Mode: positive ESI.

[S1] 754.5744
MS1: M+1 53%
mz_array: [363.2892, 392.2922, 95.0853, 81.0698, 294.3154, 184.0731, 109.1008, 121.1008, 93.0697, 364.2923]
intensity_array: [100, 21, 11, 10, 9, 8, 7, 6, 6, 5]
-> Composition C43H81NO7P+; not identified further. Class: Glycerophospholipids. (p = 1.00). Elutes at 959 s. Energy setting: 30.

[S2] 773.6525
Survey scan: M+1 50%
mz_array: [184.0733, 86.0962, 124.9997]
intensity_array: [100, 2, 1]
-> Lipid SM 39:1;O2 (C44H89N2O6P, [M+H]+); chains and positions are not fixed. (p = 0.97). Elutes at 958 s. Energy setting: 30.

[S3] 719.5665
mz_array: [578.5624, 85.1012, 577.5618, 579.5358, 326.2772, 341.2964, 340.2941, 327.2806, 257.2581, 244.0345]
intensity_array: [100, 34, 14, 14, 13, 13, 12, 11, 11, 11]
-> No annotation. Elutes at 957 s. Energy setting: 30.

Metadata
Sample origin: Caenorhabditis elegans
Mass spectrometer: Thermo Orbitrap ID-X Tribrid
Time: day 1 adult
Method: positive mode lipidomics, C18
Medium: NGM plates with OP50, 51 mM NaCl
Genotype: wild type
Material: whole worms (day 1 adults)
Run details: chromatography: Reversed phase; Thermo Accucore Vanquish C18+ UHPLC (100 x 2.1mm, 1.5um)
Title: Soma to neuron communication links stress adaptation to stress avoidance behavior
